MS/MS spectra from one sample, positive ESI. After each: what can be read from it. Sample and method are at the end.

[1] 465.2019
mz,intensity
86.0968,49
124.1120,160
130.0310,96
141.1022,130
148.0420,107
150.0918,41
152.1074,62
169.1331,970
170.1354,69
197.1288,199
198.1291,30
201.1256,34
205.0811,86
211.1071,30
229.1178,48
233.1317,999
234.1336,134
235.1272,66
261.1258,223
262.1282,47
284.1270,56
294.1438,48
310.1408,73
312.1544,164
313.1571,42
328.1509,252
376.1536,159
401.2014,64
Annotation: Ion C18H33N4O8S+, likely [M+H]+ of C18H32N4O8S; structure open. Observed at 3.2 min.
Peaks:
86.0968: C5H12N+
124.1120: C8H14N+
141.1022: C7H13N2O+
148.0420: C5H10NO2S+
150.0918: C9H12NO+
152.1074: C9H14NO+
169.1331: C9H17N2O+
197.1288: C10H17N2O2+
205.0811: C7H13N2O5+
229.1178: C10H17N2O4+
235.1272: C13H19N2S+
261.1258: C11H21N2O3S+
294.1438: C14H20N3O4+ loss of C4H13NO4S
312.1544: C14H22N3O5+ loss of C4H11NO3S
328.1509: C14H22N3O6+ loss of C4H11NO2S
376.1536: C15H26N3O6S+ loss of C3H7NO2
401.2014: C17H29N4O7+ loss of CH4OS

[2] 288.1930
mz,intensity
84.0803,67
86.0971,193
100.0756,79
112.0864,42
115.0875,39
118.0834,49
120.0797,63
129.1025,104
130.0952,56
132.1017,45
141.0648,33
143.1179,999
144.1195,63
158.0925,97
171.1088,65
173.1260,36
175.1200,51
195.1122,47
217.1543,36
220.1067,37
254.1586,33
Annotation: Ion C13H26N3O4+, likely [M+H]+ of C13H25N3O4; structure open. Observed at 3.2 min.
Candidates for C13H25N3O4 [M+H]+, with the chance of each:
Gly-Ile-Val, CCC(C)C(NC(=O)CN)C(=O)NC(C(=O)O)C(C)C: 23%
Gly-Leu-Val, CC(C)CC(NC(=O)CN)C(=O)NC(C(=O)O)C(C)C: 7%
none of these: 70%
Peaks:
84.0803: C5H10N+
86.0971: C5H12N+
100.0756: C5H10NO+ loss of C8H16N2O3
112.0864: C5H10N3+ loss of C8H16O4
129.1025: C6H13N2O+ loss of C7H13NO3
132.1017: C6H14NO2+ loss of C7H12N2O2
143.1179: C7H15N2O+ loss of C6H11NO3
158.0925: C6H12N3O2+ loss of C7H14O2
195.1122: C10H15N2O2+ loss of C3H11NO2

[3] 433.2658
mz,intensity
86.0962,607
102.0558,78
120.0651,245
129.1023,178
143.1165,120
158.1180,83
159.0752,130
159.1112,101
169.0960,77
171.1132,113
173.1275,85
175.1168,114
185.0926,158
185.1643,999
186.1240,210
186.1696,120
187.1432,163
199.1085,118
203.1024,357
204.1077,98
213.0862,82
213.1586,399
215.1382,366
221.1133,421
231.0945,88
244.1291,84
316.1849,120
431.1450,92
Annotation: Ion C19H37N4O7+, likely [M+H]+ of C19H36N4O7; structure open. Class: Polypeptides. Observed at 3.3 min.
Peaks:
86.0962: C5H12N+
102.0558: C4H8NO2+
120.0651: C4H10NO3+
129.1023: C6H13N2O+
158.1180: C8H16NO2+
171.1132: C8H15N2O2+
173.1275: C8H17N2O2+
185.0926: C8H13N2O3+
185.1643: C10H21N2O+
186.1240: C8H16N3O2+
187.1432: C9H19N2O2+
199.1085: C9H15N2O3+
203.1024: C8H15N2O4+
213.0862: C9H13N2O4+
215.1382: C10H19N2O3+
221.1133: C8H17N2O5+
231.0945: C4H15N4O7+
244.1291: C10H18N3O4+ loss of C9H19NO3

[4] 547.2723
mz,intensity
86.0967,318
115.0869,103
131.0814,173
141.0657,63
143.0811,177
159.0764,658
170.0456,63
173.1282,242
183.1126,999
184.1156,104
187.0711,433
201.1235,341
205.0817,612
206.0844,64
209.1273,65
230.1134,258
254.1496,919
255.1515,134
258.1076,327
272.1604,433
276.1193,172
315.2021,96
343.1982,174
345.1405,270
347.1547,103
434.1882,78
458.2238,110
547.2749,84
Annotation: Ion C22H39N6O10+, likely [M+H]+ of C22H38N6O10; structure open. Class: Polypeptides. Observed at 3.3 min.
Peaks:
86.0967: C5H12N+
115.0869: C5H11N2O+
131.0814: C5H11N2O2+
141.0657: C6H9N2O2+
143.0811: C6H11N2O2+
159.0764: C6H11N2O3+
173.1282: C8H17N2O2+
183.1126: C9H15N2O2+
187.0711: C7H11N2O4+
201.1235: C9H17N2O3+
205.0817: C7H13N2O5+
230.1134: C9H16N3O4+
254.1496: C12H20N3O3+
258.1076: C10H16N3O5+
272.1604: C12H22N3O4+
276.1193: C10H18N3O6+
315.2021: C14H27N4O4+
343.1982: C15H27N4O5+
345.1405: C13H21N4O7+
347.1547: C13H23N4O7+
434.1882: C16H28N5O9+ loss of C6H11NO
458.2238: C19H32N5O8+ loss of C3H7NO2
547.2749: C22H39N6O10+ (precursor)

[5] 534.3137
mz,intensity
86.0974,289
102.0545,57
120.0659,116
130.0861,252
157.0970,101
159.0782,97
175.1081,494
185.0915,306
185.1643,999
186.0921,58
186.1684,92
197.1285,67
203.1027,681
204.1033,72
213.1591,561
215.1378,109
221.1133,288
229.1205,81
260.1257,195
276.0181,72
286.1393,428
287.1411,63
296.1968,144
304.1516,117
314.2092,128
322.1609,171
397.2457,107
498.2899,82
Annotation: Ion C23H44N5O9+, likely [M+H]+ of C23H43N5O9; structure open. Observed at 3.3 min.
Candidates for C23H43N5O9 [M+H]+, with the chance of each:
CC(C)CC(NC(=O)C(N)C(C)C)C(=O)NC(C(=O)NC(C(=O)NC(C(=O)O)C(C)O)C(C)O)C(C)O (in silico): 9%
CCC(C)C(NC(=O)C(N)C(C)C)C(=O)NC(C(=O)NC(C(=O)NC(C(=O)O)C(C)O)C(C)O)C(C)O (in silico): 3%
none of these: 88%
Peaks:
102.0545: C4H8NO2+
120.0659: C4H10NO3+
130.0861: C6H12NO2+
157.0970: C7H13N2O2+
175.1081: C7H15N2O3+
185.0915: C8H13N2O3+
185.1643: C10H21N2O+
197.1285: C10H17N2O2+
203.1027: C8H15N2O4+
213.1591: C11H21N2O2+
221.1133: C8H17N2O5+
286.1393: C12H20N3O5+
296.1968: C15H26N3O3+
322.1609: C12H24N3O7+
498.2899: C23H40N5O7+ loss of 2 H2O

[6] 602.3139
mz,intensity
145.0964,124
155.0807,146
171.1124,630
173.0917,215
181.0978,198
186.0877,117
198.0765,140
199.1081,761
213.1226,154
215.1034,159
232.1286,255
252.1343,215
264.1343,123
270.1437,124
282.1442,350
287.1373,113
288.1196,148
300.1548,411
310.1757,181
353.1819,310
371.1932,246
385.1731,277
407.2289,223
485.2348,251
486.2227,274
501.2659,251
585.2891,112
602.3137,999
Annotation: Ion C25H44N7O10+, likely [M+H]+ of C25H43N7O10; structure open. Class: Polypeptides. Observed at 3.4 min.
Peaks:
145.0964: C6H13N2O2+
155.0807: C7H11N2O2+
171.1124: C8H15N2O2+
173.0917: C7H13N2O3+
181.0978: C9H13N2O2+
186.0877: C7H12N3O3+
199.1081: C9H15N2O3+
213.1226: C10H17N2O3+
232.1286: C9H18N3O4+
252.1343: C12H18N3O3+
264.1343: C13H18N3O3+
282.1442: C13H20N3O4+
300.1548: C13H22N3O5+
310.1757: C15H24N3O4+
371.1932: C16H27N4O6+
485.2348: C20H33N6O8+ loss of C5H11NO2
501.2659: C21H37N6O8+ loss of C4H7NO2
585.2891: C25H41N6O10+ loss of NH3
602.3137: C25H44N7O10+ (precursor)

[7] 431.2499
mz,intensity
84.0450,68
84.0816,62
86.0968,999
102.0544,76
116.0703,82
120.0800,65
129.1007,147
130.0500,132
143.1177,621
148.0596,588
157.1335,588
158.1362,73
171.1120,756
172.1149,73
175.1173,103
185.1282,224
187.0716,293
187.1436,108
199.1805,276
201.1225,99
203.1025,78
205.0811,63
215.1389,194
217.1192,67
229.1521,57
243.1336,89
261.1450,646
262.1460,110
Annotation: Ion C19H35N4O7+, likely [M+H]+ of C19H34N4O7; structure open. Class: Polypeptides. Observed at 3.6 min.
Peaks:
84.0450: C4H6NO+
84.0816: C5H10N+
86.0968: C5H12N+
102.0544: C4H8NO2+
116.0703: C5H10NO2+
120.0800: C8H10N+
130.0500: C5H8NO3+
143.1177: C7H15N2O+
148.0596: C5H10NO4+
157.1335: C8H17N2O+
171.1120: C8H15N2O2+
185.1282: C9H17N2O2+
187.0716: C7H11N2O4+
187.1436: C9H19N2O2+
199.1805: C11H23N2O+
201.1225: C9H17N2O3+
203.1025: C8H15N2O4+
205.0811: C7H13N2O5+
215.1389: C10H19N2O3+
217.1192: C9H17N2O4+
243.1336: C11H19N2O4+ loss of C8H16N2O3
261.1450: C11H21N2O5+ loss of C8H14N2O2

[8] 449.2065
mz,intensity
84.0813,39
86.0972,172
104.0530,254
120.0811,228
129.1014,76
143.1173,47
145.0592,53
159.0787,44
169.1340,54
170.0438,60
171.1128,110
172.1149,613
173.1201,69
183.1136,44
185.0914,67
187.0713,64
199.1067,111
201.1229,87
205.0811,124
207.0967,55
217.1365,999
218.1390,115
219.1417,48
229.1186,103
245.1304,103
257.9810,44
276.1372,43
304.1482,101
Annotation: Ion C18H33N4O7S+, likely [M+H]+ of C18H32N4O7S; structure open. Observed at 3.6 min.
Candidates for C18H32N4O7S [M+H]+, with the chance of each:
CSCCC(N)C(=O)NC(CC(C)C)C(=O)NC(CC(=O)O)C(=O)NC(C)C(=O)O (in silico): 11%
none of these: 89%
Peaks:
86.0972: C5H12N+
104.0530: C4H10NS+
120.0811: C8H10N+
129.1014: C6H13N2O+
143.1173: C7H15N2O+
169.1340: C9H17N2O+
171.1128: C8H15N2O2+
172.1149: C9H18NS+
183.1136: C9H15N2O2+
185.0914: C8H13N2O3+
187.0713: C7H11N2O4+
199.1067: C9H15N2O3+
201.1229: C9H17N2O3+
205.0811: C7H13N2O5+
207.0967: C7H15N2O5+
217.1365: C10H21N2OS+
229.1186: C10H17N2O4+
276.1372: C11H22N3O3S+ loss of C7H11NO4
304.1482: C16H22N3OS+ loss of C2H11NO6

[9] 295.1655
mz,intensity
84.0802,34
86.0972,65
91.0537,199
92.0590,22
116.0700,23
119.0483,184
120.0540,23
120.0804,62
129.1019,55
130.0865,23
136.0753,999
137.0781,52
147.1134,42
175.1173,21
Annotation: H-Tyr-Leu-OH, CC(C)CC(NC(=O)C(N)Cc1ccc(O)cc1)C(=O)O or a close isomer (C15H22N2O4, [M+H]+). Observed at 3.6 min.
Candidates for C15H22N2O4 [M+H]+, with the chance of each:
H-Tyr-Leu-OH, CC(C)CC(NC(=O)C(N)Cc1ccc(O)cc1)C(=O)O: 39%
H-Tyr-Ile-OH, CCC(C)C(NC(=O)C(N)Cc1ccc(O)cc1)C(=O)O: 9%
none of these: 52%
Peaks:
86.0972: C5H12N+
91.0537: C7H7+
119.0483: C8H7O+ loss of C7H16N2O3
120.0804: C8H10N+ loss of C7H13NO4
129.1019: C6H13N2O+ loss of C9H10O3
136.0753: C8H10NO+ loss of C7H13NO3
147.1134: C6H15N2O2+ loss of C9H8O2

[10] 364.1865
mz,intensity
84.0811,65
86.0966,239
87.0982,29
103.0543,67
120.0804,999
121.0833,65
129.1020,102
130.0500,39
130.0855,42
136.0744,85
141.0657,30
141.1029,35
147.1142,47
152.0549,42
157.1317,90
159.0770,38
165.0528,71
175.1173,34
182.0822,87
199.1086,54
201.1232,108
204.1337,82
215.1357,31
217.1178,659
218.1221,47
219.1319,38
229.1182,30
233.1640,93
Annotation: Ion C18H26N3O5+, likely [M+H]+ of C18H25N3O5; structure open. Observed at 3.6 min.
Candidates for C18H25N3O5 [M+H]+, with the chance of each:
Phe-Pro-Thr, CC(O)C(NC(=O)C1CCCN1C(=O)C(N)Cc1ccccc1)C(=O)O: 49%
Phe-Thr-Pro, CC(O)C(NC(=O)C(N)Cc1ccccc1)C(=O)N1CCCC1C(=O)O: 3%
none of these: 48%
Peaks:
84.0811: C5H10N+
86.0966: C5H12N+
103.0543: C8H7+
120.0804: C8H10N+
129.1020: C6H13N2O+
130.0855: C6H12NO2+
152.0549: C4H10NO5+
199.1086: C9H15N2O3+ loss of C9H11NO2
201.1232: C9H17N2O3+ loss of C9H9NO2
204.1337: C8H18N3O3+ loss of C10H8O2
217.1178: C9H17N2O4+ loss of C9H9NO
233.1640: C14H21N2O+ loss of C4H5NO4

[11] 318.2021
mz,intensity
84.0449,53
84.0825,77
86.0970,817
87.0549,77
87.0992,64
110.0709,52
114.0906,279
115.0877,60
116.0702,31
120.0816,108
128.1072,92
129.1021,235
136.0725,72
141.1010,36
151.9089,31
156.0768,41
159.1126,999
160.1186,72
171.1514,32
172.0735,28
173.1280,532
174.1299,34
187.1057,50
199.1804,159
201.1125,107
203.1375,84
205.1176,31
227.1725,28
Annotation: Ion C14H28N3O5+, likely [M+H]+ of C14H27N3O5; structure open. Observed at 3.7 min.
Candidates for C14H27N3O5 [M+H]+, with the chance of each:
Ser-Val-Leu, CC(C)CC(NC(=O)C(NC(=O)C(N)CO)C(C)C)C(=O)O: 13%
Ser-Val-Ile, CCC(C)C(NC(=O)C(NC(=O)C(N)CO)C(C)C)C(=O)O: 7%
none of these: 80%
Peaks:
84.0449: C4H6NO+
86.0970: C5H12N+
87.0549: C3H7N2O+
110.0709: C5H8N3+
114.0906: C6H12NO+
120.0816: C8H10N+ loss of C6H18N2O5
128.1072: C7H14NO+ loss of C7H14N2O4
129.1021: C6H13N2O+ loss of C8H15NO4
136.0725: C3H10N3O3+ loss of C11H18O2
156.0768: C6H10N3O2+ loss of C8H18O3
159.1126: C7H15N2O2+ loss of C7H13NO3
173.1280: C8H17N2O2+ loss of C6H11NO3
199.1804: C11H23N2O+ loss of C3H5NO4
201.1125: C10H17O4+ loss of C4H11N3O

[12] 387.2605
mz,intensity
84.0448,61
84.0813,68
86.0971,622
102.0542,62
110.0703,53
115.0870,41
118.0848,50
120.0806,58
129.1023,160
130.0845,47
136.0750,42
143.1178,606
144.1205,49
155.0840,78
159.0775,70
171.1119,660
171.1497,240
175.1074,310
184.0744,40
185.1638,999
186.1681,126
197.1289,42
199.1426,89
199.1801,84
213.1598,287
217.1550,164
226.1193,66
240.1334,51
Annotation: Ion C18H35N4O5+, likely [M+H]+ of C18H34N4O5; structure open. Observed at 3.7 min.
Peaks:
84.0448: C4H6NO+
84.0813: C5H10N+
86.0971: C5H12N+
102.0542: C4H8NO2+
110.0703: C5H8N3+
115.0870: C5H11N2O+
120.0806: C8H10N+
129.1023: C6H13N2O+
136.0750: C8H10NO+
143.1178: C7H15N2O+
171.1119: C8H15N2O2+
171.1497: C9H19N2O+
175.1074: C7H15N2O3+
185.1638: C10H21N2O+
197.1289: C10H17N2O2+ loss of C8H18N2O3
199.1801: C11H23N2O+ loss of C7H12N2O4
213.1598: C11H21N2O2+ loss of C7H14N2O3
217.1550: C10H21N2O3+ loss of C8H14N2O2
226.1193: C10H16N3O3+ loss of C8H19NO2
240.1334: C11H18N3O3+ loss of C7H17NO2

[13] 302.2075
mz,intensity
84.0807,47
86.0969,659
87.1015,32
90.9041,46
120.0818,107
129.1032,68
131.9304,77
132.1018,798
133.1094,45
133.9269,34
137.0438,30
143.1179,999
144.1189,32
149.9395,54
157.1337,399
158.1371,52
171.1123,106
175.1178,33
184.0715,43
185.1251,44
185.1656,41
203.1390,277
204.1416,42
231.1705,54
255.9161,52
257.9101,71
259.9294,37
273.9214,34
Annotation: Ion C14H28N3O4+, likely [M+H]+ of C14H27N3O4; structure open. Observed at 3.7 min.
Candidates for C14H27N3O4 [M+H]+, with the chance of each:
Ala-Val-Leu, CC(C)CC(NC(=O)C(NC(=O)C(C)N)C(C)C)C(=O)O: 9%
Ala-Val-Ile, CCC(C)C(NC(=O)C(NC(=O)C(C)N)C(C)C)C(=O)O: 6%
none of these: 85%
Peaks:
84.0807: C5H10N+
86.0969: C5H12N+
129.1032: C6H13N2O+ loss of C8H15NO3
132.1018: C6H14NO2+ loss of C8H14N2O2
143.1179: C7H15N2O+ loss of C7H13NO3
157.1337: C8H17N2O+ loss of C6H11NO3
171.1123: C8H15N2O2+ loss of C6H13NO2
185.1656: C10H21N2O+ loss of C4H7NO3
203.1390: C9H19N2O3+ loss of C5H9NO
231.1705: C11H23N2O3+ loss of C3H5NO

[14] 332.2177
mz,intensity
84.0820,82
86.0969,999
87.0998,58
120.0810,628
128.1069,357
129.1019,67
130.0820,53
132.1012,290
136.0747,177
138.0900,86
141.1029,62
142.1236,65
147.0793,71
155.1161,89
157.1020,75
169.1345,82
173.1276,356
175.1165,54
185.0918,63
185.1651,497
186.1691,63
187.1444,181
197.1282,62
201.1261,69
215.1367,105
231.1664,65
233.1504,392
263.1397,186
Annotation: Ion C15H30N3O5+, likely [M+H]+ of C15H29N3O5; structure open. Observed at 3.8 min.
Candidates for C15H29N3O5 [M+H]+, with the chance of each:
Ser-Ile-Ile, CCC(C)C(NC(=O)C(NC(=O)C(N)CO)C(C)CC)C(=O)O: 9%
Val-Thr-Ile, CCC(C)C(NC(=O)C(NC(=O)C(N)C(C)C)C(C)O)C(=O)O: 4%
Ser-Ile-Leu, CCC(C)C(NC(=O)C(N)CO)C(=O)NC(CC(C)C)C(=O)O: 3%
none of these: 84%
Peaks:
86.0969: C5H12N+
120.0810: C8H10N+
128.1069: C7H14NO+
129.1019: C6H13N2O+
132.1012: C6H14NO2+
136.0747: C8H10NO+ loss of C7H20N2O4
141.1029: C7H13N2O+ loss of C8H17NO4
157.1020: C12H13+ loss of C3H17N3O5
169.1345: C9H17N2O+ loss of C6H13NO4
173.1276: C8H17N2O2+ loss of C7H13NO3
185.0918: C8H13N2O3+ loss of C7H17NO2
185.1651: C10H21N2O+ loss of C5H9NO4
187.1444: C9H19N2O2+ loss of C6H11NO3
197.1282: C10H17N2O2+ loss of C5H13NO3
233.1504: C10H21N2O4+ loss of C5H9NO

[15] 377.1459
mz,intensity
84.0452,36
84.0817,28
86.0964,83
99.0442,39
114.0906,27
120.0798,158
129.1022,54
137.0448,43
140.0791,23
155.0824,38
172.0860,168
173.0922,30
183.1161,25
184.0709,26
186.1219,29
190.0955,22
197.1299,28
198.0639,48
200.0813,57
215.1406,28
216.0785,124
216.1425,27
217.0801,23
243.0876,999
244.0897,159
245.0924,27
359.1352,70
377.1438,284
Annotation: [M+H]+ of C17H20N4O6: Riboflavin, Cc1cc2nc3c(=O)[nH]c(=O)nc-3n(CC(O)C(O)C(O)CO)c2cc1C. Observed at 3.9 min.
Candidates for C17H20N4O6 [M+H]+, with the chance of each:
Riboflavin, Cc1cc2nc3c(=O)[nH]c(=O)nc-3n(CC(O)C(O)C(O)CO)c2cc1C: 90%
none of these: 10%
Peaks:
86.0964: C5H12N+
129.1022: C6H13N2O+
172.0860: C10H10N3+
200.0813: C11H10N3O+ loss of C6H11NO5
216.0785: C13H12O3+•
243.0876: C12H11N4O2+ (*n1c2nc(=O)[nH]c(=O)c-2nc2cc(C)c(C)cc21)
359.1352: C17H19N4O5+ loss of H2O
377.1438: C17H21N4O6+ (precursor)

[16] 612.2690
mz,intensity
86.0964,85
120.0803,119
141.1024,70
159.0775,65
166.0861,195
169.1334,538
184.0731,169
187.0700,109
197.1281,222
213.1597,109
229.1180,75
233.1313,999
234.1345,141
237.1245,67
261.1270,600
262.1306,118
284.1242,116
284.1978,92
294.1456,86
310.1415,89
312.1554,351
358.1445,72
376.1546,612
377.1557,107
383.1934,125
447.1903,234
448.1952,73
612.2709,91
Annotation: Ion C27H42N5O9S+, likely [M+H]+ of C27H41N5O9S; structure open. Observed at 4.1 min.
Peaks:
86.0964: C5H12N+
120.0803: C8H10N+
141.1024: C7H13N2O+
166.0861: C9H12NO2+
169.1334: C9H17N2O+
184.0731: C9H12O4+•
187.0700: C5H9N5O3+•
197.1281: C10H17N2O2+
213.1597: C11H21N2O2+
229.1180: C10H17N2O4+
233.1313: C10H21N2O2S+
237.1245: C12H17N2O3+
284.1242: C12H18N3O5+
284.1978: C14H26N3O3+
294.1456: C14H20N3O4+
312.1554: C14H22N3O5+
376.1546: C15H26N3O6S+
383.1934: C17H27N4O6+
612.2709: C27H42N5O9S+ (precursor)

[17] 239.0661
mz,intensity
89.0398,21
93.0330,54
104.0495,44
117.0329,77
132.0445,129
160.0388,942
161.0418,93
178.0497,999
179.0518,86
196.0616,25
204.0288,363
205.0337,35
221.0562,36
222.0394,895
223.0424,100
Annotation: Ion C10H11N2O5+, likely [M+NH4]+ of C10H7NO5; structure open. Observed at 4.1 min.
Peaks:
93.0330: C6H5O+ loss of C4H6N2O4
104.0495: C7H6N+ loss of C3H5NO5
117.0329: C8H5O+ loss of C2H6N2O4
132.0445: C8H6NO+ loss of C2H5NO4
160.0388: C9H6NO2+ loss of CH5NO3
178.0497: C9H8NO3+ loss of CH3NO2
204.0288: C10H6NO4+ loss of H2O + NH3
222.0394: C10H8NO5+ loss of NH3

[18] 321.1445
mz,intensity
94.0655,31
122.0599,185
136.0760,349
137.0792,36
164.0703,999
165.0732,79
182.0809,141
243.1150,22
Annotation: The ion is C16H21N2O5+. Observed at 4.1 min.
Peaks:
122.0599: C7H8NO+ loss of C9H13NO4
136.0760: C8H10NO+ loss of C8H11NO4
164.0703: C9H10NO2+ loss of C7H11NO3
182.0809: C9H12NO3+ loss of C7H9NO2

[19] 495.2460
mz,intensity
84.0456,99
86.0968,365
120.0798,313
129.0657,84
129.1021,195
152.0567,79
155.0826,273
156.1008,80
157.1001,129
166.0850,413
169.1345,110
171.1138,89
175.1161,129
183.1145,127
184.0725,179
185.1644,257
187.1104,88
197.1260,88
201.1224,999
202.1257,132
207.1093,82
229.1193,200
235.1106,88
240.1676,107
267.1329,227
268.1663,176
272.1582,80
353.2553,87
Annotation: Ion C23H35N4O8+, likely [M+H]+ of C23H34N4O8; structure open. Class: Polypeptides. Observed at 4.2 min.
Peaks:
86.0968: C5H12N+
120.0798: C8H10N+
129.0657: C5H9N2O2+
129.1021: C6H13N2O+
166.0850: C7H10N4O+•
169.1345: C9H17N2O+
171.1138: C8H15N2O2+
184.0725: C7H10N3O3+
185.1644: C10H21N2O+
201.1224: C9H17N2O3+
207.1093: C6H15N4O4+
229.1193: C10H17N2O4+
267.1329: C13H19N2O4+
268.1663: C13H22N3O3+

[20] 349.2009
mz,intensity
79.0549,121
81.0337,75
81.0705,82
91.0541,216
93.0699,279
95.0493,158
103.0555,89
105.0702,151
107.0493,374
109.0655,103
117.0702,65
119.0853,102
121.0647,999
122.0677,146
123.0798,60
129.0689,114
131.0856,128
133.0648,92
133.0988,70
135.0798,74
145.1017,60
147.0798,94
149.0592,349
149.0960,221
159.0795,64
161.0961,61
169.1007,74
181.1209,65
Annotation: The ion is C20H29O5+. Observed at 4.8 min.
Peaks:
79.0549: C6H7+
81.0337: C5H5O+
81.0705: C6H9+
91.0541: C7H7+
93.0699: C7H9+
95.0493: C6H7O+
105.0702: C8H9+
107.0493: C7H7O+
109.0655: C7H9O+
117.0702: C9H9+
119.0853: C9H11+
121.0647: C8H9O+
123.0798: C8H11O+
131.0856: C10H11+
133.0648: C9H9O+
135.0798: C9H11O+
145.1017: C11H13+
147.0798: C10H11O+
149.0592: C9H9O2+
149.0960: C10H13O+
159.0795: C11H11O+ loss of C9H18O4
161.0961: C11H13O+ loss of C9H16O4
169.1007: C13H13+ loss of C7H16O5

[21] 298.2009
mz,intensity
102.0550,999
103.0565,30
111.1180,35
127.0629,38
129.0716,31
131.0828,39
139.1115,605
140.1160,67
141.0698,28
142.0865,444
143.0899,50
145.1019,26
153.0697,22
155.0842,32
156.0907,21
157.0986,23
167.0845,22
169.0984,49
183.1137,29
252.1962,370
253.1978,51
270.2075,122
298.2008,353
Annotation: Ion C16H28NO4+, likely [M+H]+ of C16H27NO4; structure open. Observed at 5.0 min.
Candidates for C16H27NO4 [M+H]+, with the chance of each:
3-oxo-C12 homoserine lactone, CCCCCCCCCC(=O)CC(=O)NC1CCOC1=O: 23%
none of these: 77%
Peaks:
102.0550: C4H8NO2+ loss of C12H20O2
139.1115: C9H15O+ loss of C7H13NO3
142.0865: C7H12NO2+ loss of C9H16O2
252.1962: C15H26NO2+ loss of CH2O2
270.2075: C15H28NO3+ loss of CO
298.2008: C16H28NO4+ (precursor)

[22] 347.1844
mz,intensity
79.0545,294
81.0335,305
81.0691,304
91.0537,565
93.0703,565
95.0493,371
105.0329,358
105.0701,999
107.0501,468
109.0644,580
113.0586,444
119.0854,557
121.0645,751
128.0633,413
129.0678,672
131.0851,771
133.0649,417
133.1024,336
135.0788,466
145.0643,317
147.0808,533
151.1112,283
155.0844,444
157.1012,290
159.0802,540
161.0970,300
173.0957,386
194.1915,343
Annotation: Ion C20H27O5+, likely [M+H]+ of C20H26O5; structure open. Observed at 5.1 min.
Peaks:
79.0545: C6H7+
81.0335: C5H5O+
81.0691: C6H9+
91.0537: C7H7+
93.0703: C7H9+
95.0493: C6H7O+
105.0329: C7H5O+
105.0701: C8H9+
107.0501: C7H7O+
109.0644: C7H9O+
119.0854: C9H11+
121.0645: C8H9O+
131.0851: C10H11+
133.0649: C9H9O+
145.0643: C10H9O+
147.0808: C10H11O+
151.1112: C10H15O+ loss of C10H12O4
157.1012: C12H13+ loss of C8H14O5
159.0802: C11H11O+ loss of C9H16O4
161.0970: C11H13O+ loss of C9H14O4
173.0957: C12H13O+ loss of C8H14O4

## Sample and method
Organism or sample type: Asparagopsis armata
MS platform: maXis
Preparation in this study: 50% methanol/water extracts of dried seaweed; LC-MS/MS on a Bruker maXis qTOF.
Study design: Untargeted LC-MS/MS profiling of extracts from different seaweed species collected in Hawaii. The design compares species; there are no interventions.
Run details: material: seaweed thallus; extract: 50% methanol/water
Data set: Macroalgae samples from Kona, HI
Keywords: seaweed, macroalgae
